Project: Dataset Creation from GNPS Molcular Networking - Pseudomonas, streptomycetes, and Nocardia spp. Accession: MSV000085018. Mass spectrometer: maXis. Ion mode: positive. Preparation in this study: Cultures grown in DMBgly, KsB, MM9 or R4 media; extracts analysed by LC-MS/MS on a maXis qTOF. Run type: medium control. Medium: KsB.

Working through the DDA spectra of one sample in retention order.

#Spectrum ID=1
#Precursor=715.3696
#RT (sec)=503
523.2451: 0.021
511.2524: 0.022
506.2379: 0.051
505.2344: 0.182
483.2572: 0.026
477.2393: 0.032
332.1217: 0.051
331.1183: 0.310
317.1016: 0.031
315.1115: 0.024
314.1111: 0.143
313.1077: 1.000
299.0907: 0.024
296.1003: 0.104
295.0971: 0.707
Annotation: No confident match or formula.

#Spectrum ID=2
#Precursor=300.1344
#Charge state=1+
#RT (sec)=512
300.1352: 0.349 = precursor
284.1374: 0.026
283.1275: 0.222
282.1244: 1.000 = C16H16N3O2+ (H2O lost)
272.1407: 0.041 = C15H18N3O2+ (CO lost)
255.1333: 0.067
254.1295: 0.432 = C15H16N3O+ (CH2O2 lost)
227.1186: 0.023 = C14H15N2O+ (C2H3NO2 lost)
211.1446: 0.021
185.0710: 0.037 = C11H9N2O+ (C5H9NO2 lost)
176.0899: 0.054
175.0871: 0.479 = C10H11N2O+ (C6H7NO2 lost)
167.0817: 0.217 = C8H11N2O2+ (C8H7NO lost)
158.0604: 0.078 = C10H8NO+ (C6H10N2O2 lost)
157.0763: 0.231 = C10H9N2+ (C6H9NO3 lost)
156.0853: 0.031
155.0819: 0.242 = C7H11N2O2+ (C9H7NO lost)
150.0790: 0.044
149.0709: 0.023 = C8H9N2O+ (C8H9NO2 lost)
146.0602: 0.102 = C9H8NO+ (C7H10N2O2 lost)
140.0908: 0.023
139.0870: 0.251 = C7H11N2O+ (C9H7NO2 lost)
131.0681: 0.039
130.0654: 0.331 = C9H8N+ (C7H10N2O3 lost)
125.0713: 0.025
120.0812: 0.065 = C8H10N+ (C8H8N2O3 lost)
113.0713: 0.069
106.0655: 0.024 = C7H8N+ (C9H10N2O3 lost)
70.0652: 0.287 = C4H8N+
Annotation: Level 3: related to the [M+H]+ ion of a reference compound, CC(C)CC1NC(=O)C2CC3(O)c4ccccc4NC3N2C1=O, with -CH4 (-16.0313 Da). So [M+H]+ of C16H17N3O3. The formula is firmer than the structure.

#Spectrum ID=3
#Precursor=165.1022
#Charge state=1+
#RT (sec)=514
165.1027: 1.000 = precursor
151.0826: 0.014
150.0791: 0.191 = C8H10N2O+•
149.1075: 0.014
149.0709: 0.065 = C8H9N2O+ (CH4 lost)
147.0925: 0.016
138.1104: 0.019
137.1079: 0.204 = C8H13N2+ (CO lost)
137.0712: 0.124 = C7H9N2O+ (C2H4 lost)
136.1000: 0.014
124.0763: 0.018
122.0843: 0.015
122.0603: 0.014
121.0761: 0.030 = C7H9N2+ (C2H4O lost)
120.0809: 0.054 = C8H10N+ (CH3NO lost)
111.0562: 0.023
109.0761: 0.039 = C6H9N2+ (C3H4O lost)
109.0528: 0.076 = C6H7NO+•
105.0695: 0.014
105.0448: 0.027 = C6H5N2+ (C3H8O lost)
98.0608: 0.016
97.0840: 0.039
96.0808: 0.609 = C6H10N+ (C3H3NO lost)
95.0603: 0.022
94.0654: 0.121 = C6H8N+ (C3H5NO lost)
84.9598: 0.149
84.0806: 0.021
82.0651: 0.017
81.0572: 0.046
80.0496: 0.018
79.0543: 0.098 = C6H7+ (C3H6N2O lost)
70.0651: 0.052 = C4H8N+ (C5H5NO lost)
69.0700: 0.051 = C5H9+ (C4H4N2O lost)
68.0495: 0.044 = C4H6N+ (C5H7NO lost)
67.0540: 0.025 = C5H7+ (C4H6N2O lost)
56.9649: 0.019
Annotation: Ion C9H13N2O+, likely [M+H]+ of C9H12N2O; structure open. Estimated probability 0.91.
